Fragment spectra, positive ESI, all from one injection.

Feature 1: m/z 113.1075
strong (>30%): 70.0655 [C4H8N+ loss of C2H5N] 96.0809 [C6H10N+ loss of NH3] 113.1075 [precursor] 71.0294 72.0811 [C4H10N+ loss of C2H3N]
medium (5-30%): 85.0762 [C4H9N2+ loss of C2H4] 72.9375 58.0657 [C3H8N+ loss of C3H5N] 80.0346 90.9478 79.0545 55.0548 [C4H7+ loss of C2H6N2] 97.0843 86.0602
Result: Composition C6H13N2+; not identified further. Confidence 1.00. RT = 3.6 min

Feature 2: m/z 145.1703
strong (>30%): 100.1122 [C6H14N+ loss of C2H7N] 122.0195
medium (5-30%): 86.0965 [C5H12N+ loss of C3H9N] 121.9664 84.9599 72.0811 [C4H10N+ loss of C4H11N] 100.0758 84.0810 128.1072 123.9647 85.0285 118.9676 118.0653 130.0866
Result: Ion C8H21N2+, likely [M+H]+ of C8H20N2; structure open. Likely class: Organonitrogen compounds. Confidence 0.91. RT = 0.9 min

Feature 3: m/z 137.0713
strong (>30%): 137.0714 [precursor] 95.0605 [C5H7N2+ loss of C2H2O]
medium (5-30%): 96.0445 [C5H6NO+ loss of C2H3N] 91.0543 128.9511 121.0651 110.0602 [C6H8NO+ loss of HCN] 55.9349 95.0856 109.0650 67.0546 [C5H7+ loss of C2H2N2O] 82.0653 [C5H8N+ loss of C2HNO] 113.9639 111.0554 [C5H7N2O+ loss of C2H2]
Result: Composition C7H9N2O+; not identified further. Confidence 0.91. RT = 0.9 min

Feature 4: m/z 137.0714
strong (>30%): 137.0714 [precursor] 95.0605 [C5H7N2+ loss of C2H2O]
medium (5-30%): 96.0445 [C5H6NO+ loss of C2H3N] 91.0543 128.9512 121.0652 110.0602 [C6H8NO+ loss of HCN] 55.9350 82.0653 [C5H8N+ loss of C2HNO] 95.0856 109.0650 81.0701 [C6H9+ loss of CN2O] 93.0700 111.0555 [C5H7N2O+ loss of C2H2]
Result: Composition C7H9N2O+; not identified further. Confidence 0.91. RT = 0.8 min

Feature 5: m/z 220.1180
strong (>30%): 90.0549 [C3H8NO2+] 60.0448 220.1180 [precursor] 202.1077 [C9H16NO4+ loss of H2O]
medium (5-30%): 132.1022 86.0965 [C5H12N+] 184.0972 [C9H14NO3+ loss of 2 H2O] 116.0344 [C4H6NO3+] 173.1286 124.0758 [C7H10NO+ loss of C2H8O4] 72.0447 [C3H6NO+] 142.0864 [C7H12NO2+ loss of C2H6O3] 85.0649 [C5H9O+] 175.0869
Result: Tentative: pantothenic acid (C9H17NO5, [M+H]+), CC(C)(CO)C(O)C(=O)NCCC(=O)O, or a close isomer. (Organooxygen compounds). RT = 0.6 min

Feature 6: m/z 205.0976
strong (>30%): 188.0711 [C11H10NO2+ loss of NH3] 146.0604 [C9H8NO+ loss of C2H5NO]
medium (5-30%): 189.0744 144.0812 [C10H10N+ loss of CH3NO2] 147.0638 159.0919 [C10H11N2+ loss of CH2O2] 118.0654 [C8H8N+ loss of C3H5NO2]
weak (<5%): 132.0812 [C9H10N+ loss of C2H3NO2] 170.0605 [C11H8NO+ loss of H2O + NH3]
Result: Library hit: Tryptophan; C11H12N2O2; [M+H]+; NC(Cc1c[nH]c2ccccc12)C(=O)O. The isomer O=C(O)CNCc1c[nH]c2ccccc12 fits about as well. Class: Organoheterocyclic compounds > Indoles and derivatives. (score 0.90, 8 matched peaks). RT = 1.1 min

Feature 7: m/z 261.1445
strong (>30%): 132.1021 [C6H14NO2+] 197.1288 [C10H17N2O2+ loss of CH2O2 + H2O] 243.1338 [C11H19N2O4+ loss of H2O] 86.0965 [C5H12N+] 84.0444 [C4H6NO+]
medium (5-30%): 102.0550 [C4H8NO2+] 129.0660 [C5H9N2O2+] 198.1322 225.1235 [C11H17N2O3+ loss of 2 H2O] 141.0663 [C6H9N2O2+] 244.1372
weak (<5%): 85.0478 133.1057 164.9305
Result: Ion C11H21N2O5+, likely [M+H]+ of C11H20N2O5; structure open. Likely class: Carboxylic acids and derivatives. Confidence 0.97. RT = 0.7 min.
Structure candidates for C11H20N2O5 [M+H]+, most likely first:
- glutamylisoleucine, CCC(C)C(NC(=O)C(N)CCC(=O)O)C(=O)O, p=43%
- Glu-Leu, CC(C)CC(NC(=O)C(N)CCC(=O)O)C(=O)O, p=3%
- gamma-Glu-Ile, CCC(C)C(NC(=O)CCC(N)C(=O)O)C(=O)O, p=3%
- something else, p=51%

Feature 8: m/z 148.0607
strong (>30%): 84.0446 [C4H6NO+ loss of CH2O2 + H2O] 130.0503 [C5H8NO3+ loss of H2O] 130.9668 102.0552 [C4H8NO2+ loss of CH2O2]
medium (5-30%): 84.0809 107.9505 130.0867 97.0076 125.9613 87.0442 [C4H7O2+ loss of CH3NO2] 89.9400 130.0084 120.0239 88.9527
Result: [M+H]+ of C5H9NO4: glutamic acid, NC(CCC(=O)O)C(=O)O. Likely class: Carboxylic acids and derivatives. Confidence 0.95. RT = 0.7 min.
Structure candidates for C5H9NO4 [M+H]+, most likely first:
- glutamic acid, NC(CCC(=O)O)C(=O)O, p=95%
- something else, p=5%

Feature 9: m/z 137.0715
strong (>30%): 137.0714 [precursor] 95.0605 [C5H7N2+ loss of C2H2O]
medium (5-30%): 128.9511 91.0543 96.0446 [C5H6NO+ loss of C2H3N] 110.0604 [C6H8NO+ loss of HCN] 55.9349 113.9638 82.0654 [C5H8N+ loss of C2HNO] 91.8897 120.0448 [C7H6NO+ loss of NH3] 81.0701 [C6H9+ loss of CN2O] 121.0650
weak (<5%): 67.0547 [C5H7+ loss of C2H2N2O]
Result: Composition C7H9N2O+; not identified further. Confidence 0.91. RT = 2.0 min

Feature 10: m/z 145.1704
strong (>30%): 100.1122 [C6H14N+ loss of C2H7N] 122.0195
medium (5-30%): 121.9664 84.9598 100.0759 123.9648 101.1156 72.0811 [C4H10N+ loss of C4H11N] 128.0196 115.1187 86.0965 [C5H12N+ loss of C3H9N] 99.0442 85.0286 118.9677
Result: Ion C8H21N2+, likely [M+H]+ of C8H20N2; structure open. Likely class: Organonitrogen compounds. Confidence 0.93. RT = 1.9 min

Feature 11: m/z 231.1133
strong (>30%): 158.0967 [C11H12N+ loss of C2H3NO2] 214.0867 [C13H12NO2+ loss of NH3]
medium (5-30%): 188.0712 [C11H10NO2+ loss of C2H5N] 231.1128 [precursor] 168.0809 [C12H10N+ loss of CH5NO2] 130.0656 [C9H8N+ indolylmethyl (quinolinium)] 146.0605 [C9H8NO+ loss of C4H7NO] 72.0811 159.0999 144.0813 [C10H10N+ loss of C3H5NO2] 74.0240 [C2H4NO2+]
weak (<5%): 154.0655 [C11H8N+ loss of C2H7NO2] 132.1024 215.0895
Result: Neutral formula C13H14N2O2 ([M+H]+); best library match Tetrahydroharman-3-carboxylic acid, SMILES c12ccccc1[nH]c1c2CC(C(=O)O)NC1C. Regioisomers cannot be ruled out by MS2. Compound class: Harmala alkaloids. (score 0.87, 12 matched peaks). RT = 2.1 min

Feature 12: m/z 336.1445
strong (>30%): 168.1021 [C9H14NO2+] 136.0761 [C8H10NO+] 151.0392 [C8H7O3+]
medium (5-30%): 336.1448 [precursor] 159.0918 170.0604 [C11H8NO+] 138.0918 [C8H12NO+] 196.0974 [C10H14NO3+] 169.1057 186.1131 [C9H16NO3+] 200.0923 [C9H14NO4+] 200.1291 [C10H18NO3+] 319.1121 68.0500 [C4H6N+]
Result: Ion C17H22NO6+, likely [M+H]+ of C17H21NO6; structure open. Likely class: Benzene and substituted derivatives. Confidence 0.92. RT = 2.5 min.
Structure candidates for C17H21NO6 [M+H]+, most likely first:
- COC(=O)C1C2CCC(CC1OC(=O)c1ccc(O)c(OC)c1)N2 (in silico), p=17%
- something else, p=83%

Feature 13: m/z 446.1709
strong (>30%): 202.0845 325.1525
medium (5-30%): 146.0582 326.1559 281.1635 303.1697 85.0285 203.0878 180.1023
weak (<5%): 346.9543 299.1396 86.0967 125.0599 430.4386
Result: Not annotated. RT = 3.0 min

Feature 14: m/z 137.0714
strong (>30%): 137.0714 [precursor] 95.0605 [C5H7N2+ loss of C2H2O]
medium (5-30%): 128.9510 96.0445 [C5H6NO+ loss of C2H3N] 91.0544 110.0602 [C6H8NO+ loss of HCN] 81.0701 [C6H9+ loss of CN2O] 120.0447 [C7H6NO+ loss of NH3] 121.0650 113.9639 95.0856 82.0653 [C5H8N+ loss of C2HNO] 67.0546 [C5H7+ loss of C2H2N2O] 93.0699
Result: Composition C7H9N2O+; not identified further. Confidence 0.91. RT = 1.8 min

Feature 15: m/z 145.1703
strong (>30%): 100.1122 [C6H14N+ loss of C2H7N] 122.0195
medium (5-30%): 121.9665 84.9598 100.0759 72.0811 [C4H10N+ loss of C4H11N] 101.1156 123.9647 85.0285 99.0442 128.0197 103.9558 118.9677 128.1073
Result: Ion C8H21N2+, likely [M+H]+ of C8H20N2; structure open. Likely class: Organonitrogen compounds. Confidence 0.92. RT = 1.7 min

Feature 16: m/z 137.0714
strong (>30%): 137.0714 [precursor] 95.0605 [C5H7N2+ loss of C2H2O]
medium (5-30%): 96.0446 [C5H6NO+ loss of C2H3N] 91.0543 128.9512 110.0603 [C6H8NO+ loss of HCN] 55.9349 113.9639 82.0653 [C5H8N+ loss of C2HNO]
weak (<5%): 110.0968 94.0652 [C6H8N+ loss of HNCO] 81.0700 [C6H9+ loss of CN2O] 67.0546 [C5H7+ loss of C2H2N2O] 109.0649
Result: Composition C7H9N2O+; not identified further. Confidence 0.91. RT = 1.5 min

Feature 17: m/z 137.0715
strong (>30%): 137.0714 [precursor] 95.0605 [C5H7N2+ loss of C2H2O]
medium (5-30%): 128.9511 91.0543 96.0445 [C5H6NO+ loss of C2H3N] 110.0603 [C6H8NO+ loss of HCN] 113.9639 55.9349 120.0447 [C7H6NO+ loss of NH3] 81.0702 [C6H9+ loss of CN2O]
weak (<5%): 82.0654 [C5H8N+ loss of C2HNO] 95.0855 93.0700 96.0639
Result: Composition C7H9N2O+; not identified further. Confidence 0.91. RT = 2.2 min

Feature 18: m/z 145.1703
strong (>30%): 100.1122 [C6H14N+ loss of C2H7N] 122.0196
medium (5-30%): 121.9665 84.9599 72.0811 [C4H10N+ loss of C4H11N] 101.1156 100.0758 123.9647 115.1188 128.0196 85.0287 118.0653 103.9556
weak (<5%): 86.0966 [C5H12N+ loss of C3H9N]
Result: Ion C8H21N2+, likely [M+H]+ of C8H20N2; structure open. Likely class: Organonitrogen compounds. Confidence 0.92. RT = 2.1 min

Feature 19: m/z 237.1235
strong (>30%): 166.0865 [C9H12NO2+ loss of C3H5NO] 120.0811 [C8H10N+]
medium (5-30%): 90.9766 89.0600 213.9235 121.0850 167.0897 237.1236 [precursor] 133.0864 87.0443 [C4H7O2+]
weak (<5%): 192.1030 [C11H14NO2+ loss of CH3NO] 191.1189 192.0665 131.0864
Result: Composition C12H17N2O3+; not identified further. Likely class: Carboxylic acids and derivatives. Confidence 1.00. RT = 1.0 min.
Structure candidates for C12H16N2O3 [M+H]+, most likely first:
- Ala-phe, CC(N)C(=O)NC(Cc1ccccc1)C(=O)O, p=29%
- 2-(ethylcarbamoylamino)-3-phenylpropanoic acid, CCNC(=O)NC(Cc1ccccc1)C(=O)O, p=8%
- beta-Ala-Phe, NCCC(=O)NC(Cc1ccccc1)C(=O)O, p=3%
- something else, p=60%

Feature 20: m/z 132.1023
strong (>30%): 86.0966 [C5H12N+ loss of CH2O2]
medium (5-30%): 72.9374 113.9640 90.9478 122.0195 72.0811 [C4H10N+ loss of C2H4O2] 70.0655 [C4H8N+ loss of C2H6O2] 114.0917 [C6H12NO+ loss of H2O] 90.9033 125.0029
weak (<5%): 69.0704 [C5H9+ loss of CH5NO2] 106.9923 87.1001 116.0711 [C5H10NO2+ loss of CH4]
Result: Ion C6H14NO2+, likely [M+H]+ of C6H13NO2; structure open. Likely class: Carboxylic acids and derivatives. Confidence 0.98. RT = 0.9 min.
Structure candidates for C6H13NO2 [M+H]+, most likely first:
- Leucine, CC(C)CC(N)C(=O)O, p=29%
- Isoleucine, CCC(C)C(N)C(=O)O, p=12%
- Norleucine, CCCCC(N)C(=O)O, p=5%
- something else, p=54%

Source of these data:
Sample origin: Homo sapiens
MS platform: Q Exactive
Preparation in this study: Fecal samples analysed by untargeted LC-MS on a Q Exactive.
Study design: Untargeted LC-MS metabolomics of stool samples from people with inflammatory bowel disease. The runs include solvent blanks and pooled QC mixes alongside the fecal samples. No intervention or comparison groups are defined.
Material: feces
Clinical group: inflammatory bowel disease
Dataset: IBD Stool Samples Metabolomics
MassIVE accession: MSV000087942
